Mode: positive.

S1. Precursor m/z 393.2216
112.0406(0.210) | 150.0903(0.399) C9H12NO+ | 164.1066(0.217) C10H14NO+ | 182.1148(0.336) | 188.0667(0.147) | 196.1321(0.132) C11H18NO2+ | 198.1103(0.513) C10H16NO3+ | 210.1129(0.158) C11H16NO3+ | 212.1280(0.463) C11H18NO3+ | 216.1219(0.768) C10H18NO4+
230.1380(0.850) C11H20NO4+ | 231.1415(0.250) | 231.1685(0.145) C11H23N2O3+ | 242.1051(0.158) | 258.1327(0.202) C12H20NO5+ | 307.1626(0.186) C16H23N2O4+ (CH10O4 lost) | 309.1797(1.000) C16H25N2O4+ (CH8O4 lost) | 310.1830(0.182) | 327.1595(0.164) | 339.1925(0.262)
355.1872(0.373) | 357.1984(0.245) C17H29N2O6+ (2 H2O lost)
-> Ion C17H33N2O8+, likely [M+H]+ of C17H32N2O8; structure open. Class: Carboxylic acids and derivatives. Estimated probability 0.91. Elutes at 1.2 min.

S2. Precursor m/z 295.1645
91.0535(0.120) C7H7+ | 107.0496(0.033) | 109.0617(0.037) | 110.0705(0.033) | 118.0643(0.053) | 119.0487(0.154) C8H7O+ | 120.0542(0.072) | 121.0632(0.032) C8H9O+ | 136.0753(1.000) C8H10NO+ | 137.0778(0.080)
138.0796(0.031) | 163.0609(0.033) | 259.1250(0.031)
-> Level 3: C15H22N2O4 | [M+H]+ | H-Tyr-Leu-OH or isomer | CC(C)CC(NC(=O)C(N)Cc1ccc(O)cc1)C(=O)O The isomer H-Tyr-Ile-OH (CCC(C)C(NC(=O)C(N)Cc1ccc(O)cc1)C(=O)O) fits about as well. Class: Organic acids and derivatives / Carboxylic acids and derivatives. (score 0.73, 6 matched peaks). Elutes at 2.3 min.

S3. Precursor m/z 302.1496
110.0705(0.075) C5H8N3+ | 114.0534(0.106) C5H8NO2+ | 115.0537(0.126) C9H7+ | 116.0708(0.071) C5H10NO2+ | 119.0486(0.080) C8H7O+ | 130.0658(0.266) | 132.0796(0.397) C9H10N+ | 132.1007(0.109) C6H14NO2+ | 142.0663(0.239) | 143.0646(0.074)
143.1160(0.191) | 144.0815(0.155) | 145.0831(0.077) | 159.0916(1.000) C10H11N2+ | 160.0962(0.190) | 170.0590(0.344) C11H8NO+ | 171.0662(0.106) C11H9NO+• | 172.0729(0.074) | 173.1301(0.062) | 175.1192(0.080)
188.0686(0.062) C11H10NO2+ | 285.1262(0.131)
-> [M+H]+ of C16H19N3O3: trp-pro, NC(Cc1c[nH]c2ccccc12)C(=O)N1CCCC1C(=O)O, or an isomer much like it. Class: Carboxylic acids and derivatives. Estimated probability 0.93. Elutes at 3.2 min.
Possible structures for C16H19N3O3 [M+H]+ (probability): 0.93 trp-pro, NC(Cc1c[nH]c2ccccc12)C(=O)N1CCCC1C(=O)O; 0.07 none of these

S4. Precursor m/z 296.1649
68.8856(0.043) | 91.0564(0.055) | 115.0540(0.087) C9H7+ | 141.0680(0.082) | 152.0651(0.061) | 165.0688(0.051) C13H9+ | 178.0777(0.861) C14H10+• | 179.0810(0.214) | 191.0843(1.000) C15H11+ | 191.1174(0.056)
192.0886(0.117) | 193.0996(0.275) C15H13+ | 203.0843(0.086) C16H11+ (C3H11NO2 lost) | 204.0941(0.368) | 207.0661(0.047) | 218.1066(0.045) | 219.1165(0.444) C17H15+ (C2H7NO2 lost) | 220.1202(0.132) | 230.1018(0.074) | 232.0849(0.059)
247.1104(0.059) C18H15O+ (CH7NO lost) | 250.1615(0.128)
-> The ion is C19H22NO2+. Estimated probability 0.99. Elutes at 4.1 min.

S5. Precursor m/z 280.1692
115.0540(0.101) C9H7+ | 149.0251(0.035) | 153.0685(0.215) C12H9+ | 178.0777(0.048) | 190.0756(0.038) | 191.0862(0.214) | 192.0863(0.090) | 202.0768(0.070) | 203.0868(0.126) | 204.0900(0.094)
205.1008(0.241) C16H13+ (C3H9NO lost) | 206.1068(0.045) | 215.0850(0.657) | 216.0922(1.000) C17H12+• | 217.0970(0.164) | 218.0989(0.035) | 229.0998(0.103) | 230.1055(0.074) | 231.1161(0.335) C18H15+ (CH7NO lost) | 232.1185(0.077)
262.1606(0.086)
-> The ion is C19H22NO+. Class: Dibenzocycloheptenes. Estimated probability 1.00. Elutes at 4.3 min.

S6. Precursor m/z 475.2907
120.0804(0.271) C8H10N+ | 136.0793(0.035) | 201.1227(0.031) | 217.1337(0.061) C13H17N2O+ | 219.1479(0.143) C13H19N2O+ | 220.1473(0.055) | 229.1534(1.000) C11H21N2O3+ | 230.1551(0.135) | 231.1549(0.045) | 245.1255(0.036)
247.1422(0.048) C14H19N2O2+ | 263.1403(0.042) | 272.0716(0.031) | 376.2208(0.033)
-> Ion C25H39N4O5+, likely [M+H]+ of C25H38N4O5; structure open. Estimated probability 0.94. Elutes at 4.6 min.
Possible structures for C25H38N4O5 [M+H]+ (probability): 0.12 CCC(C)C(NC(=O)C1CCCN1C(=O)C(Cc1ccccc1)NC(=O)C(N)C(C)C)C(=O)O (in silico); 0.05 CC(C)CC(NC(=O)C1CCCN1C(=O)C(Cc1ccccc1)NC(=O)C(N)C(C)C)C(=O)O (in silico); 0.83 none of these

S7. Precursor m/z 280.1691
115.0532(0.086) C9H7+ | 121.0960(0.087) | 136.1183(0.078) | 149.0211(0.129) | 153.0693(0.098) C12H9+ | 165.0556(0.078) | 179.0803(0.080) | 189.0684(0.080) | 190.0735(0.080) | 191.0829(0.266)
193.1049(0.093) | 203.0845(0.089) C16H11+ (C3H11NO lost) | 204.0930(0.108) C16H12+• | 205.0998(0.273) C16H13+ (C3H9NO lost) | 206.1068(0.081) | 215.0848(0.770) | 216.0917(1.000) C17H12+• | 217.0965(0.218) | 229.0997(0.153) | 231.1145(0.574) C18H15+ (CH7NO lost)
262.1599(0.091) | 278.1930(0.082)
-> The ion is C19H22NO+. Class: Dibenzocycloheptenes. Estimated probability 1.00. Elutes at 4.8 min.

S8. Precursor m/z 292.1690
178.0772(0.490) C14H10+• | 180.0822(0.092) | 191.0854(0.542) C15H11+ | 192.0883(0.090) | 202.0776(0.098) | 203.0845(0.224) C16H11+ (C4H11NO lost) | 204.0916(0.324) C16H12+• | 204.1410(0.101) | 205.0994(0.354) C16H13+ (C4H9NO lost) | 207.0767(0.114)
215.0847(0.138) C17H11+ (C3H11NO lost) | 217.0998(0.262) C17H13+ (C3H9NO lost) | 218.1075(0.093) | 219.1165(0.548) C17H15+ (C3H7NO lost) | 220.1160(0.174) | 228.0927(0.329) C18H12+• | 229.1004(1.000) C18H13+ (C2H9NO lost) | 230.1036(0.275) | 231.0762(0.092) | 232.0824(0.239)
247.1131(0.125) | 292.1695(0.205) precursor
-> The ion is C20H22NO+. Estimated probability 0.95. Elutes at 5.0 min.

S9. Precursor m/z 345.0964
135.0443(0.106) C8H7O2+ | 150.0335(0.108) | 151.0385(0.093) C8H7O3+ | 153.0208(0.094) | 259.0574(0.094) C14H11O5+ (C4H6O2 lost) | 282.0577(0.097) | 283.0591(0.132) C16H11O5+ (C2H6O2 lost) | 284.0644(0.452) | 285.0688(0.172) | 287.0555(0.219) C15H11O6+ (C3H6O lost)
299.0555(0.110) C16H11O6+ (C2H6O lost) | 301.0711(0.370) C16H13O6+ (C2H4O lost) | 311.0529(0.327) C17H11O6+ (CH6O lost) | 312.0603(0.254) C17H12O6+• | 313.0603(0.231) | 314.0800(0.103) | 315.0482(1.000) C16H11O7+ (C2H6 lost) | 316.0531(0.236) | 329.0633(0.240) C17H13O7+ (CH4 lost) | 330.0727(0.093)
331.0677(0.103) | 345.0938(0.503) precursor
-> Ion C18H17O7+, likely [M+H]+ of C18H16O7; structure open. Class: Flavonoids. Estimated probability 0.99. Elutes at 5.4 min.

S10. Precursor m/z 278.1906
91.0538(0.120) C7H7+ | 105.0697(0.424) C8H9+ | 115.0541(0.163) C9H7+ | 117.0698(0.491) C9H9+ | 129.0690(0.195) C10H9+ | 141.0698(0.089) C11H9+ | 155.0847(0.344) C12H11+ | 178.0770(0.318) C14H10+• | 179.0845(0.384) C14H11+ (C6H13N lost) | 191.0847(1.000) C15H11+ (C5H13N lost)
192.0899(0.255) | 193.0985(0.175) | 203.0849(0.305) | 204.0920(0.298) C16H12+• | 205.1004(0.532) C16H13+ (C4H11N lost) | 206.1039(0.095) | 217.1002(0.106) | 218.1084(0.666) C17H14+• | 219.1118(0.101) | 233.1322(0.796) C18H17+ (C2H7N lost)
234.1349(0.144) | 278.1900(0.369) precursor
-> The ion is C20H24N+. Class: Dibenzocycloheptenes. Estimated probability 1.00. Elutes at 6.0 min.

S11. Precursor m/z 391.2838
105.0697(0.153) C8H9+ | 107.0848(0.133) C8H11+ | 109.1005(0.156) C8H13+ | 119.0847(0.111) C9H11+ | 133.1009(0.149) C10H13+ | 145.1005(0.193) C11H13+ | 147.1154(0.341) C11H15+ | 159.1161(0.219) C12H15+ | 161.1306(0.128) | 173.1317(0.164) C13H17+
199.1474(0.156) C15H19+ | 207.1349(0.156) | 213.1633(0.262) C16H21+ | 215.1767(0.116) | 227.1762(0.098) | 241.1947(0.122) C18H25+ | 247.1689(0.105) C16H23O2+ | 261.1826(0.109) C17H25O2+ | 319.2390(0.134) C24H31+ (H8O4 lost) | 337.2533(0.189) C24H33O+ (3 H2O lost)
355.2621(1.000) C24H35O2+ (2 H2O lost) | 356.2657(0.184)
-> Ion C24H39O4+, likely [M+H]+ of C24H38O4; structure open. Estimated probability 0.78. Elutes at 6.1 min.
Possible structures (probability): 0.16 CC(CCC(=O)O)C1CCC2C3CC(=O)C4CC(O)CCC4(C)C3CCC12C as [M+H]+; 0.06 3beta,7beta-Dihydroxychol-5-en-24-oic Acid, CC(CCC(=O)O)C1CCC2C3C(O)C=C4CC(O)CCC4(C)C3CCC12C as [M+H]+; 0.04 Muricholic acid, CC(CCC(=O)O)C1CCC2C3C(O)C(O)C4CC(O)CCC4(C)C3CCC12C as [M+H-H2O]+; 0.04 12alpha-hydroxy-3-oxo-5beta-cholan-24-oate, CC(CCC(=O)O)C1CCC2C3CCC4CC(=O)CCC4(C)C3CC(O)C12C as [M+H]+; 0.70 none of these

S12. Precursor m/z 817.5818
87.9671(0.041) | 119.0095(0.042) | 120.0828(0.059) | 129.1007(0.056) | 145.0927(0.058) | 171.1114(0.042) | 181.1200(0.055) | 193.1201(0.053) C12H17O2+ | 226.1171(0.048) | 229.1453(0.044)
289.2159(0.041) C19H29O2+ | 319.2440(0.057) | 337.2555(0.087) C17H37O6+ | 338.2521(0.042) | 355.2626(1.000) C24H35O2+ | 356.2628(0.254) | 357.2668(0.055) | 373.2726(0.583) C24H37O3+ | 374.2743(0.095) | 389.2717(0.048)
391.2809(0.098) C24H39O4+ | 407.1990(0.048) C29H27O2+
-> The ion is C48H81O10+. Class: Steroids and steroid derivatives. Estimated probability 1.00. Elutes at 6.1 min.
Possible structures for C24H40O5 [2M+H]+ (probability): 0.30 cholic acid, CC(CCC(=O)O)C1CCC2C3C(O)CC4CC(O)CCC4(C)C3CC(O)C12C; 0.70 none of these

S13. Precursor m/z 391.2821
105.0680(0.189) | 107.0862(0.128) C8H11+ | 121.0993(0.132) | 131.0829(0.116) | 133.1000(0.161) C10H13+ | 145.1019(0.152) | 147.1176(0.172) | 157.1021(0.144) | 159.1160(0.148) C12H15+ | 161.1325(0.151) C12H17+
171.1151(0.164) C13H15+ | 173.1318(0.131) C13H17+ | 189.1628(0.122) C14H21+ | 207.1384(0.168) C13H19O2+ | 213.1626(0.274) C16H21+ | 214.1671(0.120) | 241.1958(0.203) C18H25+ | 261.1866(0.146) | 319.2401(0.163) C24H31+ (H8O4 lost) | 337.2526(0.352) C24H33O+ (3 H2O lost)
355.2628(1.000) C24H35O2+ (2 H2O lost) | 356.2650(0.271)
-> Neutral formula C24H40O5 ([M+H-H2O]+); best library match cholic acid, SMILES CC(CCC(=O)O)C1CCC2C3C(O)CC4CC(O)CCC4(C)C3CC(O)C12C. Elutes at 6.1 min.

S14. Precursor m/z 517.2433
135.1166(0.279) C10H15+ | 145.1017(0.312) C11H13+ | 159.0802(0.351) C11H11O+ | 171.0814(0.285) | 173.0958(0.386) C12H13O+ | 177.0893(0.302) C11H13O2+ | 185.0956(1.000) C13H13O+ | 187.1105(0.321) C13H15O+ | 197.0958(0.298) C14H13O+ | 199.1107(0.547) C14H15O+
223.1115(0.485) C16H15O+ | 237.1266(0.530) C17H17O+ | 241.1210(0.301) C16H17O2+ | 245.1170(0.583) C15H17O3+ | 263.1435(0.382) C19H19O+ | 283.1328(0.296) C18H19O3+ | 291.1725(0.309) C21H23O+ | 333.1839(0.318) C23H25O2+ | 351.1943(0.603) C23H27O3+ | 375.1954(0.289) C25H27O3+
379.1879(0.416) C24H27O4+ | 397.1986(0.357) C24H29O5+
-> Ion C28H37O9+, likely [M+H]+ of C28H36O9; structure open. Estimated probability 0.93. Elutes at 6.5 min.

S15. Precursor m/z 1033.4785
185.0955(0.091) C13H13O+ | 199.1135(0.104) | 245.1176(0.319) C15H17O3+ | 249.1108(0.088) C14H17O4+ | 283.1293(0.116) | 325.1412(0.088) C20H21O4+ | 351.1989(0.133) C16H31O8+ | 375.1903(0.091) | 379.1901(0.224) C24H27O4+ | 380.1862(0.103)
393.2090(0.101) C18H33O9+ | 395.2170(0.111) | 397.1984(0.190) C24H29O5+ | 415.2079(0.197) C24H31O6+ | 421.1994(0.224) C26H29O5+ | 439.2102(0.506) C26H31O6+ | 440.2110(0.096) | 457.2206(0.173) C26H33O7+ | 499.2337(0.106) | 517.2426(1.000) C28H37O9+
518.2478(0.290) | 519.2503(0.095)
-> The ion is C56H73O18+. Estimated probability 0.97. Elutes at 6.5 min.

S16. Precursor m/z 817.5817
133.0870(0.039) | 187.1467(0.032) | 213.1657(0.054) | 227.1407(0.048) C16H19O+ | 227.1794(0.041) C17H23+ | 245.1456(0.051) | 261.1817(0.063) | 337.2493(0.044) C24H33O+ | 338.2447(0.042) | 355.2632(1.000) C24H35O2+
355.3297(0.054) | 356.2645(0.277) | 357.2656(0.059) | 371.2368(0.035) | 373.2745(0.485) C24H37O3+ | 374.2759(0.141) | 391.2749(0.047) | 409.2556(0.047) C23H37O6+ | 553.9375(0.034) | 659.2509(0.038)
-> The ion is C48H81O10+. Estimated probability 1.00. Elutes at 7.1 min.
Possible structures for C24H40O5 [2M+H]+ (probability): 0.30 cholic acid, CC(CCC(=O)O)C1CCC2C3C(O)CC4CC(O)CCC4(C)C3CC(O)C12C; 0.70 none of these

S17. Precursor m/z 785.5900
102.0714(0.097) | 147.1188(0.125) | 149.1301(0.093) | 161.1309(0.092) C12H17+ | 162.1165(0.085) | 167.1107(0.087) | 181.1219(0.112) C11H17O2+ | 182.1229(0.096) | 193.1199(0.188) | 215.1752(0.113)
221.1570(0.119) | 222.1590(0.099) | 232.1677(0.087) | 262.1860(0.085) | 275.1950(0.138) | 339.2653(0.110) C24H35O+ | 357.2769(1.000) C24H37O2+ | 358.2827(0.307) | 360.2579(0.112) | 412.4380(0.084)
548.2209(0.084) | 651.1248(0.085)
-> The ion is C48H81O8+. Estimated probability 0.98. Elutes at 8.2 min.

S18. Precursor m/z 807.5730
357.2777(0.082) C24H37O2+ | 415.2804(1.000) | 416.2834(0.306) | 417.2856(0.050) | 433.2904(0.129) | 434.2906(0.033)
-> The ion is C48H80NaO8+. Class: Steroids and steroid derivatives. Estimated probability 0.97. Elutes at 8.3 min.

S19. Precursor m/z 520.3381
52.9074(0.036) | 104.1074(0.183) C5H14NO+ | 107.0849(0.034) | 124.9976(0.070) | 128.0436(0.035) | 140.0658(0.062) | 150.1276(0.035) | 184.0722(1.000) C5H15NO4P+ | 185.0753(0.082) | 209.0929(0.034)
258.1116(0.072) C15H16NO3+ | 282.2037(0.036) | 289.1243(0.036) | 307.6986(0.043) | 337.2751(0.047) | 337.3302(0.034) | 381.1832(0.037) | 408.1943(0.036) | 414.7545(0.039) | 502.3264(0.103) C26H49NO6P+ (H2O lost)
504.3249(0.048) | 520.3391(0.254) precursor
-> Lipid: LPC 18:2 (C26H50NO7P, [M+H]+). The chain is known only by its carbons and double bonds. Elutes at 8.8 min.

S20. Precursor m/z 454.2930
95.0847(0.131) C7H11+ | 109.1032(0.156) | 121.1007(0.123) C9H13+ | 123.1176(0.075) | 133.1028(0.085) | 135.1167(0.132) C10H15+ | 147.1164(0.077) C11H15+ | 149.1306(0.082) | 151.1149(0.104) | 155.0091(0.074) C3H8O5P+
159.1148(0.095) | 161.1315(0.078) C12H17+ | 163.1487(0.102) | 173.1324(0.083) C13H17+ | 177.1638(0.088) C13H21+ | 189.1608(0.115) | 201.1633(0.086) C15H21+ | 203.1803(0.077) | 215.1763(0.073) | 282.2790(0.207) C18H36NO+
313.2735(1.000) C19H37O3+ | 314.2759(0.205)
-> Level 3: LPE 16:0 | C21H44NO7P | [M+H]+. Branching and the place of the chain on the backbone are not determined. Elutes at 9.0 min.

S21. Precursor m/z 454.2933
98.9832(0.054) H4O4P+ | 107.0852(0.040) | 119.0855(0.032) | 155.0108(0.085) C3H8O5P+ | 173.0193(0.049) C3H10O6P+ | 257.2496(0.042) | 282.2772(0.162) C18H36NO+ | 283.2776(0.041) | 313.2737(1.000) C19H37O3+ | 314.2768(0.241)
-> Level 3: LPE 16:0 | C21H44NO7P | [M+H]+. The spectrum gives chain length, not branching or attachment site. Elutes at 9.1 min.

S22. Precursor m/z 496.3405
104.1070(0.171) C5H14NO+ | 125.0001(0.063) C2H6O4P+ | 184.0735(1.000) C5H15NO4P+ | 185.0758(0.065) | 258.1084(0.035) | 313.2723(0.048) C19H37O3+ | 478.3309(0.044) | 496.3400(0.119) precursor
-> LPC 16:0, C24H50NO7P, [M+H]+; lysophosphatidylcholine by its class-specific fragments. Elutes at 9.1 min.

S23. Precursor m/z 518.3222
97.0985(0.048) | 104.1055(0.236) C5H14NO+ | 105.1097(0.059) | 139.0397(0.043) | 140.0673(0.139) C5H11NNaO2+ | 146.9824(0.250) | 149.0484(0.043) | 176.9907(0.052) C3H7NaO5P+ | 184.0694(0.179) | 257.2459(0.053) C16H33O2+
313.2734(0.277) C19H37O3+ | 323.2185(0.040) | 335.2507(0.053) | 415.2253(0.082) | 433.1140(0.040) | 435.1599(0.039) | 459.1501(0.045) | 459.2490(1.000) C21H41NaO7P+ (C3H9N lost) | 460.2527(0.267) | 461.2596(0.086) C21H43NaO7P+ (C3H7N lost)
479.3356(0.061) | 518.3242(0.197) precursor
-> Lipid LPC 16:0 (C24H50NO7P, [M+Na]+); chains and positions are not fixed. Estimated probability 0.91. Elutes at 9.1 min.

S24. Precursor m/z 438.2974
98.9825(0.048) | 155.0108(0.072) C3H8O5P+ | 266.2835(1.000) C18H36N+ | 267.2868(0.203) | 268.2875(0.062) | 284.2941(0.312) C18H38NO+ | 285.2968(0.063) | 364.2599(0.049) C18H39NO4P+ (C3H6O2 lost) | 420.2859(0.065) C21H43NO5P+ (H2O lost) | 438.2953(0.117) precursor
-> Ion C21H45NO6P+, likely [M+H]+ of C21H44NO6P; structure open. Class: Glycerophospholipids. Estimated probability 0.97. Elutes at 9.3 min.

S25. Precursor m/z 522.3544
104.1070(0.210) C5H14NO+ | 125.0004(0.095) C2H6O4P+ | 184.0722(1.000) C5H15NO4P+ | 185.0780(0.071) | 258.1097(0.042) | 339.2878(0.068) C21H39O3+ | 504.3458(0.052) C26H51NO6P+ (H2O lost) | 522.3545(0.176) precursor
-> Level 3: LPC 18:1 | C26H52NO7P | [M+H]+. Double-bond position and branching are not determined. Elutes at 9.4 min.

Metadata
The study covers: Homo sapiens, Rattus norvegicus
Instrument: maXis
Preparation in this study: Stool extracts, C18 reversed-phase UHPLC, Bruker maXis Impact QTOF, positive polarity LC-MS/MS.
Material: stool
Method: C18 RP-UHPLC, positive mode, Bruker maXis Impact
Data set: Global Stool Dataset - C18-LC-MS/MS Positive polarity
